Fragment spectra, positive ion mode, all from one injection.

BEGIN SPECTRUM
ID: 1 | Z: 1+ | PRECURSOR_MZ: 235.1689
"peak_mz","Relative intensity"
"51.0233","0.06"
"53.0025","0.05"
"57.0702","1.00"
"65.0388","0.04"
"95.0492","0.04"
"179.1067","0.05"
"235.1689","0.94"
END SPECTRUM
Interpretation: The ion is C15H23O2+. RT = 752 s.
Fragment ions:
  235.1689 = C15H23O2+ precursor
  179.1067 = C11H15O2+
  57.0702 = C4H9+
  53.0025 = C3HO+
  51.0233 = C4H3+

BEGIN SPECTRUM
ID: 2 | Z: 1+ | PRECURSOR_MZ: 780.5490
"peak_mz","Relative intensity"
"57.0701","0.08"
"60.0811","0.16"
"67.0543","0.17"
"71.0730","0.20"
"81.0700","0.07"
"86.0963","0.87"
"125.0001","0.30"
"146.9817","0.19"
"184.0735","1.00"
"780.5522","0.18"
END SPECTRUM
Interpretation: The ion is C42H80NNaO8P+. Likely class: Glycerophospholipids. Another ion of the same compound would help confirm this. RT = 884 s.
Fragment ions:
  780.5522 = C42H80NNaO8P+ precursor
  146.9817 = C2H5NaO4P+
  86.0963 = C5H12N+
  81.0700 = C6H9+
  67.0543 = C5H7+
  60.0811 = C3H10N+
  57.0701 = C4H9+

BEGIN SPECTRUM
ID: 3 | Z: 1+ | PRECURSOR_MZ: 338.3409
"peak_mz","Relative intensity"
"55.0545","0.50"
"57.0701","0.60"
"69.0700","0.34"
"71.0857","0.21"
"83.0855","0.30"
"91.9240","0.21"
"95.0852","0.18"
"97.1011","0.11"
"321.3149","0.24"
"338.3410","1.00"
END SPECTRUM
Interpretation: The ion is C22H44NO+. RT = 768 s.
Fragment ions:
  338.3410 = C22H44NO+ precursor
  321.3149 = C22H41O+
  97.1011 = C7H13+
  95.0852 = C7H11+
  83.0855 = C6H11+
  71.0857 = C5H11+
  69.0700 = C5H9+
  57.0701 = C4H9+
  55.0545 = C4H7+

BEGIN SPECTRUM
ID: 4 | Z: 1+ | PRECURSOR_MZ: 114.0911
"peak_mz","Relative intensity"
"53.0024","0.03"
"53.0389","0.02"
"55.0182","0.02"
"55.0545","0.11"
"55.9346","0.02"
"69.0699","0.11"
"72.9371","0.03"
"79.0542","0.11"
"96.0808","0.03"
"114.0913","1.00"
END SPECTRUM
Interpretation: The ion is C6H12NO+. RT = 698 s.
Fragment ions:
  114.0913 = C6H12NO+ precursor
  96.0808 = C6H10N+
  79.0542 = C6H7+
  69.0699 = C5H9+
  55.0545 = C4H7+
  55.0182 = C3H3O+
  53.0389 = C4H5+
  53.0024 = C3HO+

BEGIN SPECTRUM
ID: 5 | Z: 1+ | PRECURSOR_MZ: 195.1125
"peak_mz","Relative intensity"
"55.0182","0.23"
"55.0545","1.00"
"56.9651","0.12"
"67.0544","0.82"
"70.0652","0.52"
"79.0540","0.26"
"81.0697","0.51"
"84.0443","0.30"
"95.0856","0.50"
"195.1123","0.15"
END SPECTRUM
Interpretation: The ion is C10H15N2O2+. RT = 256 s.
Chance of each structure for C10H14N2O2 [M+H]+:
  7% 1,8-diisocyanatooct-1-ene, O=C=NC=CCCCCCCN=C=O
  5% 1,3-bis(isocyanatomethyl)cyclohexane, O=C=NCC1CCCC(CN=C=O)C1
  88% not listed
Fragment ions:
  195.1123 = C10H15N2O2+ precursor
  95.0856 = C7H11+
  84.0443 = C4H6NO+
  81.0697 = C6H9+
  79.0540 = C6H7+
  70.0652 = C4H8N+
  67.0544 = C5H7+
  55.0545 = C4H7+
  55.0182 = C3H3O+

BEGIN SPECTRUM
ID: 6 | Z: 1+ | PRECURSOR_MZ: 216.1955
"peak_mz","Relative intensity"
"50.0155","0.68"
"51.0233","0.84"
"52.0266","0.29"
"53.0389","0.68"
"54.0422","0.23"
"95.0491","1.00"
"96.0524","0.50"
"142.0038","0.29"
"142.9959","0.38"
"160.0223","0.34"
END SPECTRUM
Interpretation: The ion is C12H26NO2+. Another ion of the same compound would help confirm this. RT = 507 s.
Fragment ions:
  95.0491 = C6H7O+
  53.0389 = C4H5+
  51.0233 = C4H3+
  50.0155 = C4H2+•

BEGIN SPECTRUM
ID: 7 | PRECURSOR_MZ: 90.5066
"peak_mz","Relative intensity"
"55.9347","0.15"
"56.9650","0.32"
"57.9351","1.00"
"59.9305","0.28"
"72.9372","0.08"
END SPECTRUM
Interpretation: Unassigned. RT = 646 s

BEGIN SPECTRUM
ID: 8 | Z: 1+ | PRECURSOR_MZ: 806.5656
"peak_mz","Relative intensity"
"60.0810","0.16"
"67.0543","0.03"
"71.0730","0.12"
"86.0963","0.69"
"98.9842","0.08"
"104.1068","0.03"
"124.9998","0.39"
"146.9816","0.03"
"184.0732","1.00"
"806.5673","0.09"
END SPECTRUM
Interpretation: [M+H]+ of PC 38:6, C46H80NO8P. RT = 920 s.
Fragment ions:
  806.5673 = C46H81NO8P+ precursor
  184.0732 = C5H15NO4P+
  124.9998 = C2H6O4P+
  98.9842 = H4O4P+
  86.0963 = C5H12N+
  60.0810 = C3H10N+

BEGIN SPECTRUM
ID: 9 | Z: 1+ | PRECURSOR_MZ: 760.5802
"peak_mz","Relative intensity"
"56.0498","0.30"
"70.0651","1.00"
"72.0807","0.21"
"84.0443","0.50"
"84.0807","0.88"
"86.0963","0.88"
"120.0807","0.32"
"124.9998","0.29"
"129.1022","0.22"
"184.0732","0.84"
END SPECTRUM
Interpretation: The ion is C42H83NO8P+. Likely class: Glycerophospholipids. RT = 623 s.
Fragment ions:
  184.0732 = C5H15NO4P+
  124.9998 = C2H6O4P+
  120.0807 = C8H10N+
  86.0963 = C5H12N+
  84.0807 = C5H10N+
  84.0443 = C4H6NO+
  72.0807 = C4H10N+
  70.0651 = C4H8N+
  56.0498 = C3H6N+

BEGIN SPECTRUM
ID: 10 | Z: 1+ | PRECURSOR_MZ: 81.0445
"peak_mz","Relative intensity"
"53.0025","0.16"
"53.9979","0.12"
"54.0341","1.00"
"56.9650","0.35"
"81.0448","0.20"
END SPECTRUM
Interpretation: The ion is C4H5N2+. Possibly formed in the source. RT = 901 s.
Fragment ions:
  81.0448 = C4H5N2+ precursor
  54.0341 = C3H4N+

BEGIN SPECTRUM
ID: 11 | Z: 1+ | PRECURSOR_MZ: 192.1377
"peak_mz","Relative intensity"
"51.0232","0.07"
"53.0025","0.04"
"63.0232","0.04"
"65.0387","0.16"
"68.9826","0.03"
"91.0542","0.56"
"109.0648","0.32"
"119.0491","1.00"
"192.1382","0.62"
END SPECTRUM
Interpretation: The ion is C12H18NO+. Likely class: Benzene and substituted derivatives. RT = 575 s.
Fragment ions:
  192.1382 = C12H18NO+ precursor
  119.0491 = C8H7O+
  109.0648 = C7H9O+
  91.0542 = C7H7+
  65.0387 = C5H5+
  63.0232 = C5H3+
  51.0232 = C4H3+

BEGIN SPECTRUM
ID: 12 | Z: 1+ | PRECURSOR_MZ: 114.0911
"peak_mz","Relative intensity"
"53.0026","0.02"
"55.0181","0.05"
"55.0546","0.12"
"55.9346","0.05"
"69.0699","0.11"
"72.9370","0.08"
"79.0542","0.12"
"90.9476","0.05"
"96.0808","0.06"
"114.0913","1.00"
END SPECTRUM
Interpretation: The ion is C6H12NO+. RT = 582 s.
Fragment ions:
  114.0913 = C6H12NO+ precursor
  96.0808 = C6H10N+
  79.0542 = C6H7+
  69.0699 = C5H9+
  55.0546 = C4H7+
  55.0181 = C3H3O+
  53.0026 = C3HO+

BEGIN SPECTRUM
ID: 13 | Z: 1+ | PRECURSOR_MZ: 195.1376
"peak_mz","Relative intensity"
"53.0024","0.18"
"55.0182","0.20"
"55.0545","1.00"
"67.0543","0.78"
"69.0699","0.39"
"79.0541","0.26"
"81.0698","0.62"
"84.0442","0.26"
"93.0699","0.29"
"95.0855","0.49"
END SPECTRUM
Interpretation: The ion is C12H19O2+. RT = 661 s.
Fragment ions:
  95.0855 = C7H11+
  93.0699 = C7H9+
  81.0698 = C6H9+
  79.0541 = C6H7+
  69.0699 = C5H9+
  67.0543 = C5H7+
  55.0545 = C4H7+
  55.0182 = C3H3O+
  53.0024 = C3HO+

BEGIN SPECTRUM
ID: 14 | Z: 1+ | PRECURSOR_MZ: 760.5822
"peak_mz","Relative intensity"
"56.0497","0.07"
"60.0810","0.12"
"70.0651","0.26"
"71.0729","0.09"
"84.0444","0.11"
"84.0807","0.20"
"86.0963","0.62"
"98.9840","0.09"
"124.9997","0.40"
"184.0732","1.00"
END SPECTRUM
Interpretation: Lipid: PC 34:1 (C42H82NO8P, [M+H]+). RT = 677 s.
Fragment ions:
  184.0732 = C5H15NO4P+
  124.9997 = C2H6O4P+
  98.9840 = H4O4P+
  86.0963 = C5H12N+
  84.0807 = C5H10N+
  84.0444 = C4H6NO+
  70.0651 = C4H8N+
  60.0810 = C3H10N+
  56.0497 = C3H6N+

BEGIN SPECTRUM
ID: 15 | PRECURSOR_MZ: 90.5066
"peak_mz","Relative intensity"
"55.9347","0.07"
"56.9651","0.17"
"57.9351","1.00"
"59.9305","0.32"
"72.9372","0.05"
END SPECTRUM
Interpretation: Unassigned. RT = 760 s

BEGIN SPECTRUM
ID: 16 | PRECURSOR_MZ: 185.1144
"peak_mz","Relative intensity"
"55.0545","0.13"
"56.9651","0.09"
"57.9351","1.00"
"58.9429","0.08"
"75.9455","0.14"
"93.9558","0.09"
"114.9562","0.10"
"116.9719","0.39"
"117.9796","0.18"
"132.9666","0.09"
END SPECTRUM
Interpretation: No confident match or formula. RT = 717 s

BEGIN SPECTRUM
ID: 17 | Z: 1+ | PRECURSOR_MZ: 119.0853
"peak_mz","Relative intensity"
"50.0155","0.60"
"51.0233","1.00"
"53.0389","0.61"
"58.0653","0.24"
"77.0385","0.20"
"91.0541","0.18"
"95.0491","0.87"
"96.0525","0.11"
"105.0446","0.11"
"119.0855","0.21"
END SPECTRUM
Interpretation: The ion is C9H11+. RT = 509 s.
Fragment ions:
  119.0855 = C9H11+ precursor
  91.0541 = C7H7+
  77.0385 = C6H5+
  53.0389 = C4H5+
  51.0233 = C4H3+
  50.0155 = C4H2+•

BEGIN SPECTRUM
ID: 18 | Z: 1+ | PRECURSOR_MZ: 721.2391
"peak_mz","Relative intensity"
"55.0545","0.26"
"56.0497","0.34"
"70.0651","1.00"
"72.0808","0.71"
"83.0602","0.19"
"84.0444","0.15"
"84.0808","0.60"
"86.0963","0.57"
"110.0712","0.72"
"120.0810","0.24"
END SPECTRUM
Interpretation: C25H45N4O18S+ fits the precursor and fragments; [M+H]+ of C25H44N4O18S. Structure not assigned. RT = 479 s.
Fragment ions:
  120.0810 = C8H10N+
  110.0712 = C5H8N3+
  86.0963 = C5H12N+
  84.0808 = C5H10N+
  84.0444 = C4H6NO+
  83.0602 = C4H7N2+
  72.0808 = C4H10N+
  70.0651 = C4H8N+
  56.0497 = C3H6N+
  55.0545 = C4H7+

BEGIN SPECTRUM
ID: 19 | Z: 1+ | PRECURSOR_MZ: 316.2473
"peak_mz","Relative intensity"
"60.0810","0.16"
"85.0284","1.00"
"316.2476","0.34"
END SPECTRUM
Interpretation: The ion is C17H34NO4+. Likely class: Fatty Acyls. RT = 598 s.
Fragment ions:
  316.2476 = C17H34NO4+ precursor
  85.0284 = C4H5O2+
  60.0810 = C3H10N+

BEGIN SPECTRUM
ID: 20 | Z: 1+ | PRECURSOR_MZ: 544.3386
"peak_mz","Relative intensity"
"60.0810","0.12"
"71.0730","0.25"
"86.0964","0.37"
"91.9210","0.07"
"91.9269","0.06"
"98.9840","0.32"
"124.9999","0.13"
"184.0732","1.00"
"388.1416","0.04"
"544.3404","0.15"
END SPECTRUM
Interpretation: The ion is C28H51NO7P+. Likely class: Glycerophospholipids. RT = 694 s.
Fragment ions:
  544.3404 = C28H51NO7P+ precursor
  184.0732 = C5H15NO4P+
  124.9999 = C2H6O4P+
  98.9840 = H4O4P+
  86.0964 = C5H12N+
  60.0810 = C3H10N+

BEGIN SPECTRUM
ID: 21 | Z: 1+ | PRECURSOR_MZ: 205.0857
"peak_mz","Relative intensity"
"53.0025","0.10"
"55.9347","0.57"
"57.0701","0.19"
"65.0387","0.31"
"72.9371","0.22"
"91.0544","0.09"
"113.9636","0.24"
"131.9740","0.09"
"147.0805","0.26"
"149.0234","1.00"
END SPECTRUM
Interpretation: The ion is C12H13O3+. RT = 795 s.
Chance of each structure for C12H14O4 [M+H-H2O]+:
  14% Monobutyl phthalate, CCCCOC(=O)c1ccccc1C(=O)O
  6% Diethyl phthalate, CCOC(=O)c1ccccc1C(=O)OCC
  80% not listed
Fragment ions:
  149.0234 = C8H5O3+
  147.0805 = C10H11O+
  91.0544 = C7H7+
  65.0387 = C5H5+
  57.0701 = C4H9+
  53.0025 = C3HO+

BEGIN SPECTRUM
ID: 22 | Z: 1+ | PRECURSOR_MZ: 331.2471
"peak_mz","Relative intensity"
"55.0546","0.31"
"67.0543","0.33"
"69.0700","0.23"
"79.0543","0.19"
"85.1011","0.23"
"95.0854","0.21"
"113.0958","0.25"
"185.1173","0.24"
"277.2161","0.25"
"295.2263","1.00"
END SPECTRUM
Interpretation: Likely formula C18H34O5 ([M+H]+, ion C18H35O5+). RT = 570 s.
Fragment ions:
  295.2263 = C18H31O3+
  277.2161 = C18H29O2+
  185.1173 = C10H17O3+
  113.0958 = C7H13O+
  95.0854 = C7H11+
  85.1011 = C6H13+
  79.0543 = C6H7+
  69.0700 = C5H9+
  67.0543 = C5H7+
  55.0546 = C4H7+

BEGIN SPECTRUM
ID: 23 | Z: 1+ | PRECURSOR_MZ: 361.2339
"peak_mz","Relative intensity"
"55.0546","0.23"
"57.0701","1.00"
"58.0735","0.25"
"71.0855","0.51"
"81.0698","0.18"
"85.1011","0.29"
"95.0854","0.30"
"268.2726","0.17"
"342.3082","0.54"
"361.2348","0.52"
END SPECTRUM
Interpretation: The ion is C20H34NaO4+. Another ion of the same compound would help confirm this. RT = 774 s.
Fragment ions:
  361.2348 = C20H34NaO4+ precursor
  95.0854 = C7H11+
  85.1011 = C6H13+
  81.0698 = C6H9+
  71.0855 = C5H11+
  57.0701 = C4H9+
  55.0546 = C4H7+

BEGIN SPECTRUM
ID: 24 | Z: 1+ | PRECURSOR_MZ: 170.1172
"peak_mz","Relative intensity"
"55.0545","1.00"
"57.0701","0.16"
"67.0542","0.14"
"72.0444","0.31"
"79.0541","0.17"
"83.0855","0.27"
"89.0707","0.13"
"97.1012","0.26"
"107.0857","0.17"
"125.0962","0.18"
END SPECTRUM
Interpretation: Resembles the [M+H-H2O]+ spectrum of Azelaic acid (O=C(O)CCCCCCCC(=O)O, m/z 171.1016); the precursor differs by +HN -O. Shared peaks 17, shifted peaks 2. Ion formula C9H16NO2+. Likely change: O replaced by NH (such as acid to amide). The formula is firmer than the structure. RT = 347 s.
Fragment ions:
  125.0962 = C8H13O+
  107.0857 = C8H11+
  97.1012 = C7H13+
  83.0855 = C6H11+
  79.0541 = C6H7+
  72.0444 = C3H6NO+
  67.0542 = C5H7+
  55.0545 = C4H7+

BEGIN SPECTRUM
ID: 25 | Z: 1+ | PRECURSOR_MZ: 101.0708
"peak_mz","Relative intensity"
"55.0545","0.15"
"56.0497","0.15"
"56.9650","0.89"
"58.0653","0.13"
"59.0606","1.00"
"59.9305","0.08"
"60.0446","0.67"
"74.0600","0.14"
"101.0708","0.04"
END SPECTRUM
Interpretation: The ion is C4H9N2O+. RT = 913 s.
Fragment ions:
  101.0708 = C4H9N2O+ precursor
  74.0600 = C3H8NO+
  60.0446 = C2H6NO+
  59.0606 = C2H7N2+
  58.0653 = C3H8N+
  56.0497 = C3H6N+

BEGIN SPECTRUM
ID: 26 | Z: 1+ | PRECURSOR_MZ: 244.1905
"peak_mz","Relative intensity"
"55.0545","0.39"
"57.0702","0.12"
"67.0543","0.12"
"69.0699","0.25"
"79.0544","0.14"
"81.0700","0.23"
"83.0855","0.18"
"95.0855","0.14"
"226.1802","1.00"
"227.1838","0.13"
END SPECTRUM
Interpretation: Likely formula C13H25NO3 ([M+H]+, ion C13H26NO3+). Likely class: Fatty Acyls. RT = 534 s.
Fragment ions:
  226.1802 = C13H24NO2+
  95.0855 = C7H11+
  83.0855 = C6H11+
  81.0700 = C6H9+
  79.0544 = C6H7+
  69.0699 = C5H9+
  67.0543 = C5H7+
  57.0702 = C4H9+
  55.0545 = C4H7+

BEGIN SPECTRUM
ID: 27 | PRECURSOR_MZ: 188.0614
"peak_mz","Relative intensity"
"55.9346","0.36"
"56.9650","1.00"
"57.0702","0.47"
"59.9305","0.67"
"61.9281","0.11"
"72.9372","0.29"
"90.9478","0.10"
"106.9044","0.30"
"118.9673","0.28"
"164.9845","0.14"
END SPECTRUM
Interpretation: Unassigned. RT = 783 s

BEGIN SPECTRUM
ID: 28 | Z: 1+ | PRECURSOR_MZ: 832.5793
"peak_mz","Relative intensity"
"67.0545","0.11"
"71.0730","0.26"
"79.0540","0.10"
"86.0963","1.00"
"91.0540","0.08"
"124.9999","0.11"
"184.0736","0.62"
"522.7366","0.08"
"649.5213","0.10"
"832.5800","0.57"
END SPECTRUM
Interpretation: PC 40:7, C48H82NO8P, [M+H]+; phosphatidylcholine by its class-specific fragments. RT = 919 s.
Fragment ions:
  832.5800 = C48H83NO8P+ precursor
  184.0736 = C5H15NO4P+
  124.9999 = C2H6O4P+
  91.0540 = C7H7+
  86.0963 = C5H12N+
  79.0540 = C6H7+
  67.0545 = C5H7+

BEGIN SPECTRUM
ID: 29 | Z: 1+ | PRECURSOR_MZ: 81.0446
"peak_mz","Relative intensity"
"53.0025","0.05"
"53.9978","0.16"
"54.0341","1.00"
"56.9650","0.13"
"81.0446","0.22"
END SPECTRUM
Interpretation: The ion is C4H5N2+. Possibly formed in the source. RT = 924 s.
Fragment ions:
  81.0446 = C4H5N2+ precursor
  54.0341 = C3H4N+

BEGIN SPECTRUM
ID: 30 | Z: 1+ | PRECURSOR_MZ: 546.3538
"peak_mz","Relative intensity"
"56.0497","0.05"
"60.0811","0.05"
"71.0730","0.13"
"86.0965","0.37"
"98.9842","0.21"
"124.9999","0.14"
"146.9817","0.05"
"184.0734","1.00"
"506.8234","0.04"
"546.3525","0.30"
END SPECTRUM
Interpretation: The ion is C26H54NNaO7P+. Likely class: Glycerophospholipids. Another ion of the same compound would help confirm this. RT = 804 s.
Fragment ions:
  546.3525 = C26H54NNaO7P+ precursor
  146.9817 = C2H5NaO4P+
  86.0965 = C5H12N+
  60.0811 = C3H10N+
  56.0497 = C3H6N+

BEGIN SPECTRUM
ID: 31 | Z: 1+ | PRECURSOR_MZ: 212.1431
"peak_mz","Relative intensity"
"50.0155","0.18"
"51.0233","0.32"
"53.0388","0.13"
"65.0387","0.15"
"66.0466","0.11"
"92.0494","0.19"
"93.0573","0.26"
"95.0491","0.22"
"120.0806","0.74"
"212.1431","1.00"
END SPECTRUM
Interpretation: The ion is C15H18N+. Likely class: Benzene and substituted derivatives. RT = 799 s.
Fragment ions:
  212.1431 = C15H18N+ precursor
  120.0806 = C8H10N+
  93.0573 = C6H7N+•
  92.0494 = C6H6N+
  65.0387 = C5H5+
  53.0388 = C4H5+
  51.0233 = C4H3+
  50.0155 = C4H2+•

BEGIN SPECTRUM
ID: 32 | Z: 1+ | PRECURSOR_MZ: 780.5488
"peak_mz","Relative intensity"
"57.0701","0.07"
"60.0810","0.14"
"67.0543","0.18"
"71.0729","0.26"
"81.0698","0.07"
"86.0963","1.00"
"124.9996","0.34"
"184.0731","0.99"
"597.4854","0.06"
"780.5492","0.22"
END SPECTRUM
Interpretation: The ion is C44H79NO8P+. Likely class: Glycerophospholipids. RT = 814 s.
Fragment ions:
  780.5492 = C44H79NO8P+ precursor
  184.0731 = C5H15NO4P+
  124.9996 = C2H6O4P+
  86.0963 = C5H12N+
  81.0698 = C6H9+
  67.0543 = C5H7+
  60.0810 = C3H10N+
  57.0701 = C4H9+

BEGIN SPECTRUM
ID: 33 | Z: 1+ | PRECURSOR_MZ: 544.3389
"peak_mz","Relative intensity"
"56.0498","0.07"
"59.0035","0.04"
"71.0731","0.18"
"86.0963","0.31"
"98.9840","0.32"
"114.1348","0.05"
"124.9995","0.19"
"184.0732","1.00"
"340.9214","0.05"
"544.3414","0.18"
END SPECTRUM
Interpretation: The ion is C28H51NO7P+. Likely class: Glycerophospholipids. RT = 739 s.
Fragment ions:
  544.3414 = C28H51NO7P+ precursor
  184.0732 = C5H15NO4P+
  124.9995 = C2H6O4P+
  98.9840 = H4O4P+
  86.0963 = C5H12N+
  56.0498 = C3H6N+

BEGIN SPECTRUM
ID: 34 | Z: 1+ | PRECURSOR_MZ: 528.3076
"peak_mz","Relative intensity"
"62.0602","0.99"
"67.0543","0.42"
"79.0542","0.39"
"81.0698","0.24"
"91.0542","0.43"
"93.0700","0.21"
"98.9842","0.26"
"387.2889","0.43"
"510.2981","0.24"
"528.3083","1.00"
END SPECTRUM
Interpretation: lysophosphatidylethanolamine; LPE 22:5; C27H46NO7P; [M+H]+. The chain is known only by its carbons and double bonds. RT = 742 s.
Fragment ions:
  528.3083 = C27H47NO7P+ precursor
  510.2981 = C27H45NO6P+
  387.2889 = C25H39O3+
  98.9842 = H4O4P+
  93.0700 = C7H9+
  91.0542 = C7H7+
  81.0698 = C6H9+
  79.0542 = C6H7+
  67.0543 = C5H7+
  62.0602 = C2H8NO+

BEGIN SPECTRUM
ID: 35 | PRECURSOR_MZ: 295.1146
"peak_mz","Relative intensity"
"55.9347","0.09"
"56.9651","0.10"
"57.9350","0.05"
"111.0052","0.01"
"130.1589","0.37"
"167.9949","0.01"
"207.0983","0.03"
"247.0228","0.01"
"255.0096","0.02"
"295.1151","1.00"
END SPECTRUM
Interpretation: No annotation. RT = 338 s

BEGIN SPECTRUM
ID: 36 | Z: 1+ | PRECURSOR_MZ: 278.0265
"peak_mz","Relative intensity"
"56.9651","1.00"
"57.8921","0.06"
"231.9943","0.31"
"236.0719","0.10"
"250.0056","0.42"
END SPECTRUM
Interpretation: No annotation. RT = 289 s

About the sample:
Organism or sample type: Homo sapiens
MS platform: Q Exactive
Clinical group: first episode psychosis
Material: plasma
Dataset: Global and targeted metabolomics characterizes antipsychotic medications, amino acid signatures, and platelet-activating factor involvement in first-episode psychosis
